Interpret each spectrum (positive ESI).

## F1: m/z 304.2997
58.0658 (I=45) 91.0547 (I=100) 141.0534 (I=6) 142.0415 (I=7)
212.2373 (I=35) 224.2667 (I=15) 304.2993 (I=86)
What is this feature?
[M]+ of C21H38N: Benzododecinium, CCCCCCCCCCCC[N+](C)(C)Cc1ccccc1, or an isomer much like it. Likely class: Benzene and substituted derivatives. Eluted at 244 s.
Ranked candidates for C21H38N [M]+: Benzododecinium, CCCCCCCCCCCC[N+](C)(C)Cc1ccccc1 (0.96); not listed (0.04)
Annotated peaks: 58.0658 C3H8N+; 91.0547 C7H7+; 212.2373 C14H30N+ (C7H8 lost); 304.2993 precursor

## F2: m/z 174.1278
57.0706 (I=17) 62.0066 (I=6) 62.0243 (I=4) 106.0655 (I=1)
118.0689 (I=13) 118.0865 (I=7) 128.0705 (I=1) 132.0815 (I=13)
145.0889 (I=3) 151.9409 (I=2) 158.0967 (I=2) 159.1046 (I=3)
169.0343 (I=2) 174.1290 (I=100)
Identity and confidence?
C12H16N+; most likely C12H15N as [M+H]+. No structure assigned. Eluted at 271 s.
Ranked candidates for C12H15N [M+H]+: 2,2,4-Trimethyl-1,2-dihydroquinoline, CC1=CC(C)(C)Nc2ccccc21 (0.28); 3-(4-tert-butylphenyl)-2H-azirine, CC(C)(C)c1ccc(C2=NC2)cc1 (0.03); 5-tert-butyl-1H-isoindole, CC(C)(C)c1ccc2c(c1)C=NC2 (0.03); not listed (0.66)
Annotated peaks: 57.0706 C4H9+; 106.0655 C7H8N+ (C5H8 lost); 132.0815 C9H10N+ (C3H6 lost); 145.0889 C10H11N+•; 158.0967 C11H12N+ (CH4 lost); 159.1046 C11H13N+•; 174.1290 precursor

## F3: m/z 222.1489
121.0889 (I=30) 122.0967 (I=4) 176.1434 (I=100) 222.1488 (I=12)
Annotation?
Composition C13H20NO2+; not identified further. Likely class: Carboxylic acids and derivatives. Eluted at 283 s.
Annotated peaks: 121.0889 C8H11N+•; 122.0967 C8H12N+; 176.1434 C12H18N+ (CH2O2 lost); 222.1488 precursor

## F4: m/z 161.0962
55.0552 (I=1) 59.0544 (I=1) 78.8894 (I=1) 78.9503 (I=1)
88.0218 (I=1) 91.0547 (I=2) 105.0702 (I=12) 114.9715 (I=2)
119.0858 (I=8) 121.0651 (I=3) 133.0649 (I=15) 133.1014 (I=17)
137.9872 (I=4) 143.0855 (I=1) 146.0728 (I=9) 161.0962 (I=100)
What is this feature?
Composition C11H13O+; not identified further. Eluted at 286 s.
Annotated peaks: 55.0552 C4H7+; 91.0547 C7H7+ (C4H6O lost); 105.0702 C8H9+ (C3H4O lost); 119.0858 C9H11+ (C2H2O lost); 121.0651 C8H9O+ (C3H4 lost); 133.0649 C9H9O+ (C2H4 lost); 133.1014 C10H13+ (CO lost); 143.0855 C11H11+ (H2O lost); 146.0728 C10H10O+•; 161.0962 precursor

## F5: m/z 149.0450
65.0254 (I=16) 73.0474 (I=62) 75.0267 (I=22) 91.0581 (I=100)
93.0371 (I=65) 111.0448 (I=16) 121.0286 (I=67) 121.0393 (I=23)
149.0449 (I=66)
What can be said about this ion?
No confident match or formula. Eluted at 288 s.

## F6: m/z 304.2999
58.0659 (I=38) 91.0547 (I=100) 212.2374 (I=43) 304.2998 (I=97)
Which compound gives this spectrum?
[M]+ of C21H38N: Benzododecinium, CCCCCCCCCCCC[N+](C)(C)Cc1ccccc1, or an isomer much like it. Eluted at 294 s.
Ranked candidates for C21H38N [M]+: Benzododecinium, CCCCCCCCCCCC[N+](C)(C)Cc1ccccc1 (0.97); not listed (0.03)
Annotated peaks: 58.0659 C3H8N+; 91.0547 C7H7+; 212.2374 C14H30N+ (C7H8 lost); 304.2998 precursor

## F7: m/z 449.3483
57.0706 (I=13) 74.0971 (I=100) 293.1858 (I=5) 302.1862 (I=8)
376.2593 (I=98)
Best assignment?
Unknown. Eluted at 300 s.

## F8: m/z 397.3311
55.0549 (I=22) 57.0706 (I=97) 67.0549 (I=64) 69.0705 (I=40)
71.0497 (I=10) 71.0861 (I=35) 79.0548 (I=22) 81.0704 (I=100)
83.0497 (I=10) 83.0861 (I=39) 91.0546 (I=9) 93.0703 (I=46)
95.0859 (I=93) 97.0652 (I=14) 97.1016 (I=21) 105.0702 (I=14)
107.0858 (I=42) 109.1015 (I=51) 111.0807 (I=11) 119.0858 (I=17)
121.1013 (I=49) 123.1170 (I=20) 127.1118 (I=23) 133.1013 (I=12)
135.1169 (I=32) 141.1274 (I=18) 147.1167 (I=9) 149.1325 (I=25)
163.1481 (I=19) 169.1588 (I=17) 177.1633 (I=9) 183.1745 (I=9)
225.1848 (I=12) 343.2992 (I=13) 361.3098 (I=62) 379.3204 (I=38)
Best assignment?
Composition C24H45O4+; not identified further. Eluted at 305 s.
Annotated peaks: 55.0549 C4H7+; 57.0706 C4H9+; 67.0549 C5H7+; 69.0705 C5H9+; 71.0497 C4H7O+; 71.0861 C5H11+; 79.0548 C6H7+; 81.0704 C6H9+; 83.0497 C5H7O+; 83.0861 C6H11+; 91.0546 C7H7+; 93.0703 C7H9+; 95.0859 C7H11+; 97.0652 C6H9O+; 97.1016 C7H13+; 105.0702 C8H9+; 107.0858 C8H11+; 109.1015 C8H13+; 111.0807 C7H11O+; 119.0858 C9H11+; 121.1013 C9H13+; 123.1170 C9H15+; 127.1118 C8H15O+; 133.1013 C10H13+; 135.1169 C10H15+; 141.1274 C9H17O+; 147.1167 C11H15+; 149.1325 C11H17+; 163.1481 C12H19+; 169.1588 C11H21O+; 177.1633 C13H21+; 183.1745 C12H23O+; 225.1848 C14H25O2+

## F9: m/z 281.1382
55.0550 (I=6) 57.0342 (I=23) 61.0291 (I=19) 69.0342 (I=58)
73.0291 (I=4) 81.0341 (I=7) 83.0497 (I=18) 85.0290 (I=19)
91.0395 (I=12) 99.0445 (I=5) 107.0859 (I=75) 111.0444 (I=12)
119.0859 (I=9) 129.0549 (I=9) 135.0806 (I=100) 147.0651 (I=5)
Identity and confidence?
Composition C15H21O5+; not identified further. Eluted at 310 s.
Ranked candidates for C15H22O6 [M+H-H2O]+: Cc1ccc(C2OC(CO)C(O)C(C(O)CO)O2)cc1C (0.27); Cc1ccc(C2OCC(O)C(C(O)C(O)CO)O2)cc1C (0.09); Cc1ccc(C2OCC(O)C(C(O)C(O)CO)O2)c(C)c1 (0.07); not listed (0.57)
Annotated peaks: 55.0550 C4H7+; 57.0342 C3H5O+; 61.0291 C2H5O2+; 69.0342 C4H5O+; 73.0291 C3H5O2+; 81.0341 C5H5O+; 83.0497 C5H7O+; 85.0290 C4H5O2+; 91.0395 C3H7O3+; 99.0445 C5H7O2+; 107.0859 C8H11+; 111.0444 C6H7O2+; 119.0859 C9H11+; 129.0549 C6H9O3+; 135.0806 C9H11O+; 147.0651 C6H11O4+

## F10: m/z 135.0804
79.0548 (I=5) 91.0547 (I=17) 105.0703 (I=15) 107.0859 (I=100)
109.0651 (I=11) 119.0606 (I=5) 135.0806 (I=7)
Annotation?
Composition C9H11O+; not identified further. Eluted at 310 s.
Annotated peaks: 79.0548 C6H7+ (C3H4O lost); 91.0547 C7H7+ (C2H4O lost); 105.0703 C8H9+ (CH2O lost); 107.0859 C8H11+ (CO lost); 109.0651 C7H9O+ (C2H2 lost); 135.0806 precursor

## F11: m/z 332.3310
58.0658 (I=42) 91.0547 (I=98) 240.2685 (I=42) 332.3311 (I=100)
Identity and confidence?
[M]+ of C23H42N: Benzyl-dimethyl-tetradecylammonium, CCCCCCCCCCCCCC[N+](C)(C)Cc1ccccc1, or an isomer much like it. Eluted at 322 s.
Ranked candidates for C23H42N [M]+: Benzyl-dimethyl-tetradecylammonium, CCCCCCCCCCCCCC[N+](C)(C)Cc1ccccc1 (0.97); not listed (0.03)
Annotated peaks: 58.0658 C3H8N+; 91.0547 C7H7+; 240.2685 C16H34N+ (C7H8 lost); 332.3311 precursor

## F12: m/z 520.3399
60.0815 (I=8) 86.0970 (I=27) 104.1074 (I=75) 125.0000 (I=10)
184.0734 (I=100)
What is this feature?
lysophosphatidylcholine; LPC 18:2; C26H50NO7P; [M+H]+. Double-bond position and branching are not determined. Eluted at 327 s.
Annotated peaks: 60.0815 C3H10N+; 86.0970 C5H12N+; 104.1074 C5H14NO+; 125.0000 C2H6O4P+; 184.0734 C5H15NO4P+

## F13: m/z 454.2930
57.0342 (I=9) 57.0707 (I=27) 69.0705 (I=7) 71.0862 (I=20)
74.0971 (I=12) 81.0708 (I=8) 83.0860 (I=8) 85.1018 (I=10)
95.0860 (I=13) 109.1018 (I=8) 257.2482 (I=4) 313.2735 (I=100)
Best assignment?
Fragments are those of a lysophosphatidylethanolamine. Mass fits LPE 16:0, C21H44NO7P, as [M+H]+. Eluted at 329 s.
Annotated peaks: 57.0342 C3H5O+; 57.0707 C4H9+; 69.0705 C5H9+; 71.0862 C5H11+; 74.0971 C4H12N+; 81.0708 C6H9+; 83.0860 C6H11+; 85.1018 C6H13+; 95.0860 C7H11+; 109.1018 C8H13+; 257.2482 C16H33O2+

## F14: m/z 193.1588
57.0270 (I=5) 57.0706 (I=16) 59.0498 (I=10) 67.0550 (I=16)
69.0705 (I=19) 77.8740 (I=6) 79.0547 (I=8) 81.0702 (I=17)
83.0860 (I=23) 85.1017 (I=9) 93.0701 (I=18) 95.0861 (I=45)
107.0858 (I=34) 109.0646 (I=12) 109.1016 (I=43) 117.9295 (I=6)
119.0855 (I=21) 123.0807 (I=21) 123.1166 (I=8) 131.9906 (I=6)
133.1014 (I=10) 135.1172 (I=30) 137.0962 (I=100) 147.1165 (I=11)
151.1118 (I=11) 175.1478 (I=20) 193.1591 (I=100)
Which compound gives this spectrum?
C13H21O+; most likely C13H20O as [M+H]+. No structure assigned. Eluted at 331 s.
Ranked candidates for C13H20O [M+H]+: beta-ionone, CC(=O)C=CC1=C(C)CCCC1(C)C (0.29); 2-methyl-3-(2,6,6-trimethylcyclohex-2-en-1-yl)prop-2-enal, CC(C=O)=CC1C(C)=CCCC1(C)C (0.04); 3a,6-dimethyl-6a-propan-2-yl-3,4-dihydro-1H-pentalen-2-one, CC1=CCC2(C)CC(=O)CC12C(C)C (0.04); CC(C)=C1CCC2(C)CC(=O)CC12C (0.03); not listed (0.60)
Annotated peaks: 57.0706 C4H9+; 59.0498 C3H7O+; 67.0550 C5H7+; 69.0705 C5H9+; 79.0547 C6H7+; 81.0702 C6H9+; 83.0860 C6H11+; 85.1017 C6H13+; 93.0701 C7H9+; 95.0861 C7H11+ (C6H10O lost); 107.0858 C8H11+ (C5H10O lost); 109.0646 C7H9O+ (C6H12 lost); 109.1016 C8H13+ (C5H8O lost); 119.0855 C9H11+ (C4H10O lost); 123.0807 C8H11O+ (C5H10 lost); 123.1166 C9H15+ (C4H6O lost); 133.1014 C10H13+ (C3H8O lost); 135.1172 C10H15+ (C3H6O lost); 137.0962 C9H13O+ (C4H8 lost); 147.1165 C11H15+ (C2H6O lost); 151.1118 C10H15O+ (C3H6 lost); 175.1478 C13H19+ (H2O lost); 193.1591 precursor

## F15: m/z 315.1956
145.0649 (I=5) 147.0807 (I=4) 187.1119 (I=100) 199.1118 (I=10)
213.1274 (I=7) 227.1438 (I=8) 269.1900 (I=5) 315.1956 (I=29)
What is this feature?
Putatively 1,4a-dimethyl-9-oxo-7-propan-2-yl-3,4,10,10a-tetrahydro-2H-phenanthrene-1-carboxylic acid (C20H26O3, [M+H]+): CC(C)c1ccc2c(c1)C(=O)CC1C(C)(C(=O)O)CCCC21C. Eluted at 334 s.
Annotated peaks: 145.0649 C10H9O+; 147.0807 C10H11O+; 187.1119 C13H15O+; 199.1118 C14H15O+; 213.1274 C15H17O+; 227.1438 C16H19O+ (C4H8O2 lost); 269.1900 C19H25O+ (CH2O2 lost); 315.1956 precursor

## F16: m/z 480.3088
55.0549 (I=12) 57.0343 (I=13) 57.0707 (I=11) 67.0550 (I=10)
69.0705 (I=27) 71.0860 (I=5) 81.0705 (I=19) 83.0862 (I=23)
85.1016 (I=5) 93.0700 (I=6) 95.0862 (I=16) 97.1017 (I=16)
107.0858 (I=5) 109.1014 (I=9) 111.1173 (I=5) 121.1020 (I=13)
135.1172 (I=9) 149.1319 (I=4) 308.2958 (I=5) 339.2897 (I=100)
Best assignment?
Level 3: LPE 18:1 | C23H46NO7P | [M+H]+. Eluted at 334 s.
Annotated peaks: 55.0549 C4H7+; 57.0343 C3H5O+; 57.0707 C4H9+; 67.0550 C5H7+; 69.0705 C5H9+; 71.0860 C5H11+; 81.0705 C6H9+; 83.0862 C6H11+; 85.1016 C6H13+; 93.0700 C7H9+; 95.0862 C7H11+; 97.1017 C7H13+; 107.0858 C8H11+; 109.1014 C8H13+; 111.1173 C8H15+; 121.1020 C9H13+; 135.1172 C10H15+; 308.2958 C20H38NO+; 339.2897 C21H39O3+

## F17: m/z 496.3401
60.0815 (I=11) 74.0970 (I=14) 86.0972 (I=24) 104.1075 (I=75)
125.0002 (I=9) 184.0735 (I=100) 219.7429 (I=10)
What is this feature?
Level 3: LPC 16:0 | C24H50NO7P | [M+H]+. Eluted at 335 s.
Annotated peaks: 60.0815 C3H10N+; 74.0970 C4H12N+; 86.0972 C5H12N+; 104.1075 C5H14NO+; 125.0002 C2H6O4P+; 184.0735 C5H15NO4P+

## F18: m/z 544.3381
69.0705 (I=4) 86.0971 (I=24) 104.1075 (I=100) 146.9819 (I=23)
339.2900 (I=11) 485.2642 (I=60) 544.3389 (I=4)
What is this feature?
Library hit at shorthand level: LPC 18:1 | C26H52NO7P | [M+Na]+. The chain is known only by its carbons and double bonds. Eluted at 337 s.
Annotated peaks: 86.0971 C5H12N+; 104.1075 C5H14NO+; 146.9819 C2H5NaO4P+; 339.2900 C21H39O3+; 485.2642 C23H43NaO7P+ (C3H9N lost); 544.3389 precursor

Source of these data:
Listed for the study as a whole: Botrytis cinerea, Bacillus subtilis
Mass spectrometer: Q Exactive HF
Study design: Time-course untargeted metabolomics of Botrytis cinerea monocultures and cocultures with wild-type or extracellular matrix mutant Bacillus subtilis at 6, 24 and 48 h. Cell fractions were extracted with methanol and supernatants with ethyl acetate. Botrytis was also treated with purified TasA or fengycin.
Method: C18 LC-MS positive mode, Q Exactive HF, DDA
Study: Botrytis-Bacillus - Interaction
Keywords: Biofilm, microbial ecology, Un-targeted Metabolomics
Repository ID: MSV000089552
